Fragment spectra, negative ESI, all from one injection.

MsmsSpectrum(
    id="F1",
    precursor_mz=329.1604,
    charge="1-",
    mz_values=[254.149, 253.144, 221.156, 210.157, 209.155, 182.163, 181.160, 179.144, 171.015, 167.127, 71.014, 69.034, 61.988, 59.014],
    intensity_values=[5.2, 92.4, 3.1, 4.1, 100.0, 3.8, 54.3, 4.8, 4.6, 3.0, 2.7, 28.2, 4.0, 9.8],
    ann=["", "C14H21O4- loss of C2H4O3", "", "", "C13H21O2- loss of C3H4O5", "", "C12H21O- loss of C4H4O6", "C12H19O- loss of C4H6O6", "", "", "", "C4H5O-", "", "C2H3O2-"]
)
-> The ion is C16H25O7-. CE 27.5.

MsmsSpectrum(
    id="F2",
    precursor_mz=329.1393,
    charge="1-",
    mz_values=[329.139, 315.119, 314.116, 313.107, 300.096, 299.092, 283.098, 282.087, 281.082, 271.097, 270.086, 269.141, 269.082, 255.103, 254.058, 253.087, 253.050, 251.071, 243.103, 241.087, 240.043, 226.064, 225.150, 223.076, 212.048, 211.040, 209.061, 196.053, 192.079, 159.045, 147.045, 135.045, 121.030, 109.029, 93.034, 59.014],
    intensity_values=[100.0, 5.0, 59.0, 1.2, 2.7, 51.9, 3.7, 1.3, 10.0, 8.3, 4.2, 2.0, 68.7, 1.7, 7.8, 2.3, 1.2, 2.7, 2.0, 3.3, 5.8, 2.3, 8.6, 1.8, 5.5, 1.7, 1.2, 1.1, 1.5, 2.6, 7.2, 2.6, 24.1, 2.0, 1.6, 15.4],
    ann=["C19H21O5- precursor", "", "C18H18O5-•", "", "", "C17H15O5- loss of C2H6", "C17H15O4- loss of C2H6O", "", "C17H13O4- loss of C2H8O", "C16H15O4- loss of C3H6O", "", "", "C16H13O4- loss of C3H8O", "", "C15H10O4-•", "", "", "", "", "C15H13O3- loss of C4H8O2", "", "", "", "", "", "", "", "", "", "", "C9H7O2- loss of C10H14O3", "", "C7H5O2-", "", "", "C2H3O2-"]
)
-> Ion C19H21O5-, likely [M-H]- of C19H22O5; structure open. CE 27.5.
Candidates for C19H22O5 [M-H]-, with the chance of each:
- Fragransol B, COc1cc(C2Oc3c(OC)cc(CCO)cc3C2C)ccc1O: 0.16
- not listed: 0.84

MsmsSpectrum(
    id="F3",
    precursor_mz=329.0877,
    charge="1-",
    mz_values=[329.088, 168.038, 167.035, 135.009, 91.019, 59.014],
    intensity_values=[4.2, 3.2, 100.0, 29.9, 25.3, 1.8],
    ann=["C14H17O9- precursor", "", "C8H7O4- loss of C6H10O5", "", "", ""]
)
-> Ion C14H17O9-, likely [M-H]- of C14H18O9; structure open. Likely class: Organooxygen compounds. CE 27.5.

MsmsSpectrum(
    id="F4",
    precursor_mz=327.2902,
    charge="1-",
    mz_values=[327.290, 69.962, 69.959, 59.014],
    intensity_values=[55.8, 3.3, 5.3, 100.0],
    ann=["C20H39O3- precursor", "", "", "C2H3O2-"]
)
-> Ion C20H39O3-, likely [M-H]- of C20H40O3; structure open. CE 27.5.
Candidates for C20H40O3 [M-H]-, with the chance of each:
- 3-hydroxyeicosanoate, CCCCCCCCCCCCCCCCCC(O)CC(=O)O: 0.27
- not listed: 0.73

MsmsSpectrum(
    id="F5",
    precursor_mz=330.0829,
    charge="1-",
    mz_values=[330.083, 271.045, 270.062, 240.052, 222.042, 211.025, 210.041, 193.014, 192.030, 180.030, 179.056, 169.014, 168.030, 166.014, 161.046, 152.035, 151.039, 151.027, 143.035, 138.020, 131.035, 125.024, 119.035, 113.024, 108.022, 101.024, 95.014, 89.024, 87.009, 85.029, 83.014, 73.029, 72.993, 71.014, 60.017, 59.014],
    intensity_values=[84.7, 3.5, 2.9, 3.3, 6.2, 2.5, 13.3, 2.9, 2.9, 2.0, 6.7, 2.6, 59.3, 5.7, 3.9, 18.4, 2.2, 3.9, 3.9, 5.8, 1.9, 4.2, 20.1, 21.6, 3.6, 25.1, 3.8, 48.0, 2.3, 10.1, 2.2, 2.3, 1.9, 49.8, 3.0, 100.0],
    ann=["C13H16NO9- precursor", "", "", "", "C10H8NO5- loss of C3H8O4", "", "C9H8NO5- loss of C4H8O4", "", "", "", "C6H11O6- loss of C7H5NO3", "", "C7H6NO4- loss of C6H10O5", "C7H4NO4- loss of C6H12O5", "", "C7H6NO3- loss of C6H10O6", "", "", "", "C6H4NO3- loss of C7H12O6", "", "C6H5O3-", "C4H7O4-", "C5H5O3-", "", "C4H5O3-", "", "C3H5O3-", "", "C4H5O2-", "", "", "", "C3H3O2-", "", "C2H3O2-"]
)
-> Ion C13H16NO9-, likely [M-H]- of C13H17NO9; structure open. CE 27.5.
Candidates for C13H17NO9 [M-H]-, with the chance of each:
- O=[N+]([O-])c1ccc(O)c(COC2OC(CO)C(O)C(O)C2O)c1 (in silico): 0.15
- not listed: 0.85

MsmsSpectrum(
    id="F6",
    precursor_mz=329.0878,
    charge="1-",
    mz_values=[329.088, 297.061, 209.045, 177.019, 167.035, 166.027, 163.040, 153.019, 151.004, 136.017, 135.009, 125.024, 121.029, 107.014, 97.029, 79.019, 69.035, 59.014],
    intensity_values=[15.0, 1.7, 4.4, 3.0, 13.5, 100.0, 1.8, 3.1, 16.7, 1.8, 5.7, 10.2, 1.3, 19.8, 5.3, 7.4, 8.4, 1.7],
    ann=["C14H17O9- precursor", "C13H13O8- loss of CH4O", "C10H9O5- loss of C4H8O4", "C9H5O4- loss of C5H12O5", "C8H7O4- loss of C6H10O5", "C8H6O4-•", "C9H7O3- loss of C5H10O6", "C7H5O4- loss of C7H12O5", "", "", "", "", "", "", "", "C5H3O-", "", ""]
)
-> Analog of trichocarpin (O=C(OCc1ccccc1)c1cc(O)ccc1OC1OC(CO)C(O)C(O)C1O); mass difference -76.0313, -C6H4. Ion C14H17O9-, neutral C14H18O9. Treat the relationship as a lead only. CE 27.5.

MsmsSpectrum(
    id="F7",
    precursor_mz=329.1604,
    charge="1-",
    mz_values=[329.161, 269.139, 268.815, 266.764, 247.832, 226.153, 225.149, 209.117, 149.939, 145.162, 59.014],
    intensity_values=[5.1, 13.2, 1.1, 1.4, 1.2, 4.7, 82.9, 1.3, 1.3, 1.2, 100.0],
    ann=["C16H25O7- precursor", "C14H21O5- loss of C2H4O2", "", "", "", "", "C13H21O3- loss of C3H4O4", "", "", "", "C2H3O2-"]
)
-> The ion is C16H25O7-. CE 27.5.

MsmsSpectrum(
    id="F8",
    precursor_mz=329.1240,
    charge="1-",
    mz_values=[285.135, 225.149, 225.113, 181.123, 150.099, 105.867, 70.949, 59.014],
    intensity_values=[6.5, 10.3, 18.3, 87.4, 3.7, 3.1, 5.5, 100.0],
    ann=["C14H21O6- loss of CO2", "", "C12H17O4- loss of C3H4O4", "C11H17O2- loss of C4H4O6", "", "", "", "C2H3O2-"]
)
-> The ion is C15H21O8-. CE 27.5.

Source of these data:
Organism listed for the study: Ardisia japonica
Mass spectrometer: Q Exactive
Title: Reference metabolome of Ardisia japonica, several tissues, redundant spectra removed
